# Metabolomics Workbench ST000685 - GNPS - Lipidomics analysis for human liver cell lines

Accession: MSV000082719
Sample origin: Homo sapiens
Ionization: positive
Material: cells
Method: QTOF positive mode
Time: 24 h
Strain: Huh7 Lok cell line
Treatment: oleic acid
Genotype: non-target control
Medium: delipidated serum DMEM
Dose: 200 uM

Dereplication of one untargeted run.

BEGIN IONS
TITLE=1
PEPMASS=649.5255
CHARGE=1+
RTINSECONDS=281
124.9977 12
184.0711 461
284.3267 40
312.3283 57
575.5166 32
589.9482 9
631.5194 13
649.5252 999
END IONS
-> Level 3: SM 30:0;O2 | C35H73N2O6P | [M+H]+.
Annotated peaks: m/z 649.5252 C35H74N2O6P+ precursor | m/z 575.5166 C34H72O4P+

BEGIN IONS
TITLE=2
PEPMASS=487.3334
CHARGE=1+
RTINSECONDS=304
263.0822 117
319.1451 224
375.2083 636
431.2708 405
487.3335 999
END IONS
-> Ion C30H48O3P+, likely [M+H]+ of C30H47O3P; structure open. Class: Benzene and substituted derivatives. (p = 0.98).
Annotated peaks: m/z 487.3335 C30H48O3P+ precursor | m/z 431.2708 C26H40O3P+ | m/z 375.2083 C22H32O3P+ | m/z 319.1451 C18H24O3P+ | m/z 263.0822 C14H16O3P+
Candidates for C30H47O3P [M+H]+, with the chance of each: CCP(=O)(Oc1ccc(C(C)(C)C)cc1C(C)(C)C)Oc1ccc(C(C)(C)C)cc1C(C)(C)C (in silico) (0.08) | bis(2,4-ditert-butyl-6-methylphenyl) hydrogen phosphite, Cc1cc(C(C)(C)C)cc(C(C)(C)C)c1OP(O)Oc1c(C)cc(C(C)(C)C)cc1C(C)(C)C (0.06) | bis(2,4-ditert-butylphenyl) ethyl phosphite, CCOP(Oc1ccc(C(C)(C)C)cc1C(C)(C)C)Oc1ccc(C(C)(C)C)cc1C(C)(C)C (0.04) | bis(2,6-ditert-butyl-4-methylphenyl) hydrogen phosphite, Cc1cc(C(C)(C)C)c(OP(O)Oc2c(C(C)(C)C)cc(C)cc2C(C)(C)C)c(C(C)(C)C)c1 (0.04) | none of these (0.78)

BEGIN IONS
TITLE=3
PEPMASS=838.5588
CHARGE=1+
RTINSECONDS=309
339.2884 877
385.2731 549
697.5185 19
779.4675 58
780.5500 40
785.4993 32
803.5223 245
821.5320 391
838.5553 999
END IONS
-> Ion formula probably C46H81NO10P+.
Annotated peaks: m/z 838.5553 C46H81NO10P+ precursor | m/z 821.5320 C46H78O10P+ | m/z 803.5223 C46H76O9P+ | m/z 780.5500 C44H79NO8P+ | m/z 385.2731 C25H37O3+ | m/z 339.2884 C21H39O3+

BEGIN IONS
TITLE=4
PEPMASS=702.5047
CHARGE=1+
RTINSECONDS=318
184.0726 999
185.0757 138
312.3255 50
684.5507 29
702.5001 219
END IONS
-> Fragments are those of a phosphatidylcholine. Mass fits PC 30:2, C38H72NO8P, as [M+H]+.
Annotated peaks: m/z 702.5001 C38H73NO8P+ precursor | m/z 312.3255 C20H42NO+ | m/z 184.0726 C5H15NO4P+

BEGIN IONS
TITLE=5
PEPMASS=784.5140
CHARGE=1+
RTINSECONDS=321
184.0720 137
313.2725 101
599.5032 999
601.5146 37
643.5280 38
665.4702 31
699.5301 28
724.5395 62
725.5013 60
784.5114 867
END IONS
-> Fragments are those of a phosphatidylserine. Mass fits PS 36:4, C42H74NO10P, as [M+H]+.
Annotated peaks: m/z 784.5114 C42H75NO10P+ precursor | m/z 599.5032 C39H67O4+ | m/z 313.2725 C19H37O3+

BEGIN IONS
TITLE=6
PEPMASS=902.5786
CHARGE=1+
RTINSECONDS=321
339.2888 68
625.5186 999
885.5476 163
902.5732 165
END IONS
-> Ion C47H85NO13P+, likely [M+NH4]+ of C47H81O13P; structure open. Class: Glycerophospholipids. (p = 1.00).
Annotated peaks: m/z 902.5732 C47H85NO13P+ precursor | m/z 885.5476 C47H82O13P+ | m/z 625.5186 C41H69O4+ | m/z 339.2888 C21H39O3+

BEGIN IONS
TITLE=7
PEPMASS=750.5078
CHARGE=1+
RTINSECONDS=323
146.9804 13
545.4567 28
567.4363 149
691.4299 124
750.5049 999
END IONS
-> Ion C40H74NNaO8P+, likely [M+Na]+ of C40H74NO8P; structure open. Class: Glycerophospholipids. (p = 0.98).
Annotated peaks: m/z 750.5049 C40H74NNaO8P+ precursor | m/z 691.4299 C37H65NaO8P+ | m/z 146.9804 C2H5NaO4P+

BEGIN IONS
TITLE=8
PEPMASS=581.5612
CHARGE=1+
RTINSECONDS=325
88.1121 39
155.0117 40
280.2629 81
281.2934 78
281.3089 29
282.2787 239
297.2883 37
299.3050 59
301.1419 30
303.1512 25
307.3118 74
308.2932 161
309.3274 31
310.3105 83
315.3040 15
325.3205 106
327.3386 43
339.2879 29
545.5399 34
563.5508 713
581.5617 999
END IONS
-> Ion C36H73N2O3+, likely [M+H]+ of C36H72N2O3; structure open. Class: Fatty Acyls. (p = 0.97).
Annotated peaks: m/z 581.5617 C36H73N2O3+ precursor | m/z 563.5508 C36H71N2O2+ | m/z 545.5399 C36H69N2O+ | m/z 339.2879 C21H39O3+ | m/z 325.3205 C20H41N2O+ | m/z 310.3105 C20H40NO+ | m/z 308.2932 C20H38NO+ | m/z 299.3050 C18H39N2O+ | m/z 297.2883 C18H37N2O+ | m/z 282.2787 C18H36NO+ | m/z 281.2934 C18H37N2+ | m/z 280.2629 C18H34NO+ | m/z 88.1121 C5H14N+

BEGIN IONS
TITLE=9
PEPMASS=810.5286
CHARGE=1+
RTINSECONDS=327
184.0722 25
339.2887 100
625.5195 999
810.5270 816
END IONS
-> Lipid: PS 38:5 (C44H76NO10P, [M+H]+).
Annotated peaks: m/z 810.5270 C44H77NO10P+ precursor | m/z 625.5195 C41H69O4+ | m/z 339.2887 C21H39O3+

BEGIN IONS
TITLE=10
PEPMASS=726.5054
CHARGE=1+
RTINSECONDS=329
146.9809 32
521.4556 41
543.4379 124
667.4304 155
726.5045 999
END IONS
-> Lipid PC 30:1 (C38H74NO8P, [M+Na]+); chains and positions are not fixed. (p = 0.98).
Annotated peaks: m/z 726.5045 C38H74NNaO8P+ precursor | m/z 667.4304 C35H65NaO8P+ | m/z 521.4556 C33H61O4+ | m/z 146.9809 C2H5NaO4P+

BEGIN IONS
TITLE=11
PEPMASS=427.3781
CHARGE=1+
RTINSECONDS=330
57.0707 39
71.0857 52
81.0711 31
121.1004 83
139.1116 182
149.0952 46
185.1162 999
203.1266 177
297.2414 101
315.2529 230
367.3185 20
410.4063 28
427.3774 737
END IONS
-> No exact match. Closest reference: Di(2-ethylhexyl) adipate, CCCCC(CC)COC(=O)CCCCC(=O)OCC(CC)CCCC ([M+H]+ 371.3156), shifted by +56.0626 (+C4H8). Likely C26H50O4, observed as [M+H]+. Treat the relationship as a lead only.
Annotated peaks: m/z 427.3774 C26H51O4+ precursor | m/z 315.2529 C18H35O4+ | m/z 297.2414 C18H33O3+ | m/z 203.1266 C10H19O4+ | m/z 185.1162 C10H17O3+ | m/z 71.0857 C5H11+ | m/z 57.0707 C4H9+

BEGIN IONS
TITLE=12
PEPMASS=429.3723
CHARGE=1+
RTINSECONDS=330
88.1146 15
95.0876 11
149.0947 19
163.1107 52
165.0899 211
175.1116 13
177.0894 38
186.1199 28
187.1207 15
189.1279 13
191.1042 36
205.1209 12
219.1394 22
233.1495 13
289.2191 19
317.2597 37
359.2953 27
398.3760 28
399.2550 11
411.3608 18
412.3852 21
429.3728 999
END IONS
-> Ion formula C29H49O2+; adduct and structure open. (p = 0.99).
Annotated peaks: m/z 429.3728 C29H49O2+ precursor | m/z 411.3608 C29H47O+ | m/z 359.2953 C24H39O2+ | m/z 205.1209 C13H17O2+ | m/z 189.1279 C13H17O+ | m/z 177.0894 C11H13O2+ | m/z 175.1116 C12H15O+ | m/z 165.0899 C10H13O2+ | m/z 163.1107 C11H15O+ | m/z 149.0947 C10H13O+

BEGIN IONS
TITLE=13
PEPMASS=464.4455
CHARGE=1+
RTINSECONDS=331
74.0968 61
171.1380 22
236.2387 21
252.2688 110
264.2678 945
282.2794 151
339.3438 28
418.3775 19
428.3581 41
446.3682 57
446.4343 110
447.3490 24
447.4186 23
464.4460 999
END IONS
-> Lipid: Cer 18:1;O2/12:0 (C30H59NO3, [M+H-H2O]+).
Annotated peaks: m/z 464.4460 C30H58NO2+ precursor | m/z 446.4343 C30H56NO+ | m/z 282.2794 C18H36NO+ | m/z 264.2678 C18H34N+ | m/z 252.2688 C17H34N+ | m/z 74.0968 C4H12N+

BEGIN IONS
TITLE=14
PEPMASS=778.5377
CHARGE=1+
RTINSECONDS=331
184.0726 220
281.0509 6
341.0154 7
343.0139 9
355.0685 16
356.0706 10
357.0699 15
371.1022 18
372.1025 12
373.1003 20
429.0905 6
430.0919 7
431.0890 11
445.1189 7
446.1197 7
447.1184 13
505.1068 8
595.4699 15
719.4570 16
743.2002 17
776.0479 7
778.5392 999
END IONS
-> Ion C44H77NO8P+, likely [M+H]+ of C44H76NO8P; structure open. Class: Glycerophospholipids. (p = 0.93).
Annotated peaks: m/z 778.5392 C44H77NO8P+ precursor | m/z 719.4570 C41H68O8P+ | m/z 371.1022 C20H20O5P+ | m/z 184.0726 C5H15NO4P+

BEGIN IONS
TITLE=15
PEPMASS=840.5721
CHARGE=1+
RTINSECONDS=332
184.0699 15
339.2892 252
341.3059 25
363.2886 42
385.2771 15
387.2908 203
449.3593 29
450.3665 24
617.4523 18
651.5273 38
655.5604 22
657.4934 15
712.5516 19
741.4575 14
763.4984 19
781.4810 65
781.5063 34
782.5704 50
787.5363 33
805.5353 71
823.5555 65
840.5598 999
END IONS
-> Ion formula C46H83NO10P+; adduct and structure open. Class: Glycerophospholipids. (p = 0.99).
Annotated peaks: m/z 805.5353 C46H78O9P+ | m/z 787.5363 C42H78NO10P+• | m/z 712.5516 C44H74NO6+ | m/z 655.5604 C43H75O4+ | m/z 617.4523 C34H66O7P+ | m/z 450.3665 C24H53NO4P+ | m/z 449.3593 C28H49O4+ | m/z 363.2886 C23H39O3+ | m/z 339.2892 C21H39O3+

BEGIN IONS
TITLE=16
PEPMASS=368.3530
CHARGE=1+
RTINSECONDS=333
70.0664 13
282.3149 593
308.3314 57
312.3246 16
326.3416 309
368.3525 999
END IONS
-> Ion formula C23H46NO2+; adduct and structure open. (p = 0.98).
Annotated peaks: m/z 368.3525 C23H46NO2+ precursor | m/z 326.3416 C21H44NO+ | m/z 308.3314 C21H42N+ | m/z 282.3149 C19H40N+

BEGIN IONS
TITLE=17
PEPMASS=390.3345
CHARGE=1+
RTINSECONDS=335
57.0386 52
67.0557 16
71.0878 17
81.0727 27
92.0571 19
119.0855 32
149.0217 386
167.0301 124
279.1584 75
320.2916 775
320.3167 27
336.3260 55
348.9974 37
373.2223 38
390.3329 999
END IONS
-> Ion formula C23H45NNaO2+; adduct and structure open. This ion alone may not settle the call. (p = 0.96).
Annotated peaks: m/z 390.3329 C23H45NNaO2+ precursor | m/z 336.3260 C22H42NO+ | m/z 119.0855 C9H11+

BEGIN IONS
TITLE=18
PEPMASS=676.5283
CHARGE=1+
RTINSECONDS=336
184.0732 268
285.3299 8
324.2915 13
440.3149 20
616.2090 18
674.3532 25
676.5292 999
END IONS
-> Level 3: PC O-29:1 | C37H74NO7P | [M+H]+.
Annotated peaks: m/z 676.5292 C37H75NO7P+ precursor | m/z 184.0732 C5H15NO4P+

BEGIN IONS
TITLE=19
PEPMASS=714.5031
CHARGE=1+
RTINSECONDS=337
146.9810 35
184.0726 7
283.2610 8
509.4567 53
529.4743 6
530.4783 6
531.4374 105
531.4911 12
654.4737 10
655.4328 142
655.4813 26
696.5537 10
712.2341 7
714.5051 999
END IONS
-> Ion C37H74NNaO8P+, likely [M+Na]+ of C37H74NO8P; structure open. Class: Glycerophospholipids. (p = 0.95).
Annotated peaks: m/z 714.5051 C37H74NNaO8P+ precursor | m/z 655.4328 C34H65NaO8P+ | m/z 529.4743 C32H66O3P+ | m/z 283.2610 C18H35O2+ | m/z 146.9810 C2H5NaO4P+

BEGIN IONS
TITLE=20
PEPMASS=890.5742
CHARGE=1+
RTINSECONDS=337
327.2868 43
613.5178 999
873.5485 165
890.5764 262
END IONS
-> Ion C46H85NO13P+, likely [M+NH4]+ of C46H81O13P; structure open. Class: Glycerophospholipids. (p = 0.99).
Annotated peaks: m/z 890.5764 C46H85NO13P+ precursor | m/z 873.5485 C46H82O13P+ | m/z 613.5178 C40H69O4+ | m/z 327.2868 C20H39O3+

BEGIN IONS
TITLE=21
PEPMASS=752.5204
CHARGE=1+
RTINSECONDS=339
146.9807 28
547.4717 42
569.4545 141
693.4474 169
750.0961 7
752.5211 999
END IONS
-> Ion C40H76NNaO8P+, likely [M+Na]+ of C40H76NO8P; structure open. Class: Glycerophospholipids. (p = 0.98).
Annotated peaks: m/z 752.5211 C40H76NNaO8P+ precursor | m/z 693.4474 C37H67NaO8P+ | m/z 547.4717 C35H63O4+ | m/z 146.9807 C2H5NaO4P+

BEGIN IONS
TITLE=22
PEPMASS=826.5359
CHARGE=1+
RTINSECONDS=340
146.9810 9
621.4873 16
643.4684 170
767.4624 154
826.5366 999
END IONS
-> Ion C46H78NNaO8P+, likely [M+Na]+ of C46H78NO8P; structure open. Class: Glycerophospholipids. (p = 0.97).
Annotated peaks: m/z 826.5366 C46H78NNaO8P+ precursor | m/z 767.4624 C43H69NaO8P+ | m/z 621.4873 C41H65O4+ | m/z 146.9810 C2H5NaO4P+

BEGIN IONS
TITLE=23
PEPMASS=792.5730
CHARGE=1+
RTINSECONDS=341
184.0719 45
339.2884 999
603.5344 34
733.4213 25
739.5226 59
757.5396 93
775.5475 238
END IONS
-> Ion C42H83NO10P+, likely [M+NH4]+ of C42H79O10P; structure open. Class: Glycerophospholipids. (p = 0.97).
Annotated peaks: m/z 775.5475 C42H80O10P+ | m/z 757.5396 C42H78O9P+ | m/z 739.5226 C42H76O8P+ | m/z 339.2884 C21H39O3+ | m/z 184.0719 C5H15NO4P+

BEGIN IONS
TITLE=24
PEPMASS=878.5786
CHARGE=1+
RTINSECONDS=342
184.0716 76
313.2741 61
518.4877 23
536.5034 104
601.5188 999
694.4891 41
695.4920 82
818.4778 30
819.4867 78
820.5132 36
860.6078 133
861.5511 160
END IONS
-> [M+NH4]+ of PI 36:3, C45H81O13P (rule-based lipid annotation).
Annotated peaks: m/z 861.5511 C45H82O13P+ | m/z 694.4891 C39H68NO9+ | m/z 601.5188 C39H69O4+ | m/z 536.5034 C34H66NO3+ | m/z 313.2741 C19H37O3+

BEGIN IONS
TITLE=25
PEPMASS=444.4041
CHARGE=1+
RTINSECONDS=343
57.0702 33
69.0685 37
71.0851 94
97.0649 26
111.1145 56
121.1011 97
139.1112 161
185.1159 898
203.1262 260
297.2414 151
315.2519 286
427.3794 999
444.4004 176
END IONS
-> Ion C26H54NO4+, likely [M+NH4]+ of C26H50O4; structure open. Class: Fatty Acyls. (p = 1.00).
Annotated peaks: m/z 444.4004 C26H54NO4+ precursor | m/z 427.3794 C26H51O4+ | m/z 315.2519 C18H35O4+ | m/z 203.1262 C10H19O4+ | m/z 185.1159 C10H17O3+ | m/z 139.1112 C9H15O+ | m/z 121.1011 C9H13+ | m/z 71.0851 C5H11+
Candidates for C26H50O4 [M+NH4]+, with the chance of each: Dioctyl sebacate, CCCCCCCCOC(=O)CCCCCCCCC(=O)OCCCCCCCC (0.30) | bis (2ethylhexyl) sebacate, CCCCC(CC)COC(=O)CCCCCCCCC(=O)OCC(CC)CCCC (0.09) | bis(6-methylheptyl) decanedioate, CC(C)CCCCCOC(=O)CCCCCCCCC(=O)OCCCCCC(C)C (0.07) | none of these (0.54)
